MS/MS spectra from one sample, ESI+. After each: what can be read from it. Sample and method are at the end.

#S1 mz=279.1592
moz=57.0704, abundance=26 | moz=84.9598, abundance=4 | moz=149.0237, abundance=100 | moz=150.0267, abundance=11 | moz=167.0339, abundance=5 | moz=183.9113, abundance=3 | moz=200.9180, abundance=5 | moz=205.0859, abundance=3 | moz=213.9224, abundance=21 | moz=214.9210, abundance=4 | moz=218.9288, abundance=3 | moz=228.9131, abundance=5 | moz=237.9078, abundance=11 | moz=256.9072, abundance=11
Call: Likely formula C16H22O4 ([M+H]+, ion C16H23O4+). Likely class: Benzene and substituted derivatives. tR 4 s.
Fragment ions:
57.0704 = C4H9+
149.0237 = C8H5O3+
167.0339 = C8H7O4+
Ranked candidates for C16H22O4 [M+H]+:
Dibutyl phthalate, CCCCOC(=O)c1ccccc1C(=O)OCCCC (0.30)
Diisobutyl phthalate, CC(C)COC(=O)c1ccccc1C(=O)OCC(C)C (0.06)
other (0.64)

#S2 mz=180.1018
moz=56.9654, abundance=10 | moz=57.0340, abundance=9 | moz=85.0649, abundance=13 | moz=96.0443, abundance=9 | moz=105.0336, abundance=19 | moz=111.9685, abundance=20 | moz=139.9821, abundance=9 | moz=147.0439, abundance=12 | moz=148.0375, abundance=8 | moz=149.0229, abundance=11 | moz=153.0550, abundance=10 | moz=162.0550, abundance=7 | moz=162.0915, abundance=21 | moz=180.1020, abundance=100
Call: Likely formula C10H13NO2 ([M+H]+, ion C10H14NO2+). tR 30 s.
Fragment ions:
57.0340 = C3H5O+
85.0649 = C5H9O+ loss of C5H5NO
96.0443 = C5H6NO+ loss of C5H8O
105.0336 = C7H5O+ loss of C3H9NO
162.0915 = C10H12NO+ loss of H2O
180.1020 = C10H14NO2+ precursor

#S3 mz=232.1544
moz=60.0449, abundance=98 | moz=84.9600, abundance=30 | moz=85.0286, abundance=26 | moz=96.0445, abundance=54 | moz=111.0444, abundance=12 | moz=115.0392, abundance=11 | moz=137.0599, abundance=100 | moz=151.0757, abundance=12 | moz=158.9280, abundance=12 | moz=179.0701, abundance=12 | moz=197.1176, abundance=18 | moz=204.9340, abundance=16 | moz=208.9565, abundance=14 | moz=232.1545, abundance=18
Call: Composition C11H22NO4+; not identified further. tR 37 s.
Fragment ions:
60.0449 = C2H6NO+
85.0286 = C4H5O2+
96.0445 = C5H6NO+
111.0444 = C6H7O2+
115.0392 = C5H7O3+
137.0599 = C8H9O2+ loss of C3H13NO2
151.0757 = C9H11O2+ loss of C2H11NO2
197.1176 = C11H17O3+ loss of H2O + NH3
232.1545 = C11H22NO4+ precursor

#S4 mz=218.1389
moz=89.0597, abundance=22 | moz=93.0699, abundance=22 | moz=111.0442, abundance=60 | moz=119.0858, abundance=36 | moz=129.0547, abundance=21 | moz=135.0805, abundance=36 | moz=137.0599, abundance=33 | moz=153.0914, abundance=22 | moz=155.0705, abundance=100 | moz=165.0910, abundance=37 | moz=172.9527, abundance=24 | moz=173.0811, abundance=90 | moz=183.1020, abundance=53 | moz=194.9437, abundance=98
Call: Likely formula C10H16O4 ([M+NH4]+, ion C10H20NO4+). tR 82 s.
Fragment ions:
89.0597 = C4H9O2+
93.0699 = C7H9+
111.0442 = C6H7O2+
119.0858 = C9H11+ loss of CH9NO4
129.0547 = C6H9O3+ loss of C4H11NO
135.0805 = C9H11O+ loss of CH9NO3
137.0599 = C8H9O2+ loss of C2H11NO2
153.0914 = C9H13O2+ loss of CH7NO2
155.0705 = C8H11O3+ loss of C2H9NO
165.0910 = C10H13O2+ loss of 2 H2O + NH3
173.0811 = C8H13O4+ loss of C2H7N
183.1020 = C10H15O3+ loss of H2O + NH3

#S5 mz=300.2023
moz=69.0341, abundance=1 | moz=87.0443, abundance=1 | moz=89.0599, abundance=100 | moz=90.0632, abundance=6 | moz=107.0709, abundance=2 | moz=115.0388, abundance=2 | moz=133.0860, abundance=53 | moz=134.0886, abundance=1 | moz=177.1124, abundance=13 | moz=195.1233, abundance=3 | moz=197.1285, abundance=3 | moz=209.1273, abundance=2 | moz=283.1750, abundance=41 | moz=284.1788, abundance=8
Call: Best structure, with high confidence: Hexaethylene glycol, OCCOCCOCCOCCOCCOCCO (C12H26O7, [M+NH4]+). Likely class: Organooxygen compounds. tR 97 s.
Fragment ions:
89.0599 = C4H9O2+ (*CCOCCO)
133.0860 = C6H13O3+ (*CCOCCOCCO)
283.1750 = C12H27O7+ loss of NH3
Ranked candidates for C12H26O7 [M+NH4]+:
Hexaethylene glycol, OCCOCCOCCOCCOCCOCCO (0.93)
other (0.07)

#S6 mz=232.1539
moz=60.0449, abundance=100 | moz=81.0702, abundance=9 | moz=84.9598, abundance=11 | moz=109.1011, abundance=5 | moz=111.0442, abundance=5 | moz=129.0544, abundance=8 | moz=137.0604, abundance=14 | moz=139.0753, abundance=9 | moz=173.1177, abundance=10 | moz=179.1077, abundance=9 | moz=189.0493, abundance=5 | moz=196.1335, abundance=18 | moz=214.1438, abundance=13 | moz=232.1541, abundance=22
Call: Composition C11H22NO4+; not identified further. tR 104 s.
Fragment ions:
60.0449 = C2H6NO+
81.0702 = C6H9+
109.1011 = C8H13+
111.0442 = C6H7O2+
129.0544 = C6H9O3+
137.0604 = C8H9O2+ loss of C3H13NO2
139.0753 = C8H11O2+ loss of C3H11NO2
173.1177 = C9H17O3+ loss of C2H5NO
179.1077 = C11H15O2+ loss of 2 H2O + NH3
196.1335 = C11H18NO2+ loss of 2 H2O
214.1438 = C11H20NO3+ loss of H2O
232.1541 = C11H22NO4+ precursor

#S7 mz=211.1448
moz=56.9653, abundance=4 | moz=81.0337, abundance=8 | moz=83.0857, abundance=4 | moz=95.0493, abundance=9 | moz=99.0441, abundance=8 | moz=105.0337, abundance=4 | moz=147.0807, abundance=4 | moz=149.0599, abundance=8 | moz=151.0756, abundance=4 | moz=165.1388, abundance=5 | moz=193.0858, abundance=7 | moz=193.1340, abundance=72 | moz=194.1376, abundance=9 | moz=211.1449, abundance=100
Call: Likely formula C11H18N2O2 ([M+H]+, ion C11H19N2O2+). tR 107 s.
Fragment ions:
81.0337 = C5H5O+
83.0857 = C6H11+
95.0493 = C6H7O+
99.0441 = C5H7O2+
105.0337 = C7H5O+
147.0807 = C10H11O+ loss of CH8N2O
151.0756 = C9H11O2+ loss of C2H8N2
165.1388 = C10H17N2+ loss of CH2O2
193.1340 = C11H17N2O+ loss of H2O
211.1449 = C11H19N2O2+ precursor
Ranked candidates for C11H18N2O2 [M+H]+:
8-(1H-imidazol-5-yl)octanoic acid, O=C(O)CCCCCCCc1cnc[nH]1 (0.21)
other (0.79)

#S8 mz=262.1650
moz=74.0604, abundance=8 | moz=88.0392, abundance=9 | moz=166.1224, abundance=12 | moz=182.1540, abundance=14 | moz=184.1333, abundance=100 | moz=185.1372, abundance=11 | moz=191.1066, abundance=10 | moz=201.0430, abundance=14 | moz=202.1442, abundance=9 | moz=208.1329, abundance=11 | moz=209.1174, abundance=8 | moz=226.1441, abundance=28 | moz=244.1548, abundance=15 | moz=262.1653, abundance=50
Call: Likely formula C12H23NO5 ([M+H]+, ion C12H24NO5+). tR 110 s.
Fragment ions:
74.0604 = C3H8NO+
88.0392 = C3H6NO2+
166.1224 = C10H16NO+ loss of C2H8O4
182.1540 = C11H20NO+ loss of CH4O4
184.1333 = C10H18NO2+ loss of C2H6O3
191.1066 = C12H15O2+ loss of H9NO3
202.1442 = C10H20NO3+ loss of C2H4O2
208.1329 = C12H18NO2+ loss of 3 H2O
209.1174 = C12H17O3+ loss of 2 H2O + NH3
226.1441 = C12H20NO3+ loss of 2 H2O
244.1548 = C12H22NO4+ loss of H2O
262.1653 = C12H24NO5+ precursor

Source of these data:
Mass spectrometer: Q Exactive
Study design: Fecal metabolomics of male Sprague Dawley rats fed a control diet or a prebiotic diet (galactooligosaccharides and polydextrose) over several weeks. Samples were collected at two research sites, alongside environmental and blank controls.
This injection: material: bedding; run type: medium control
Project: ONR RatStudy
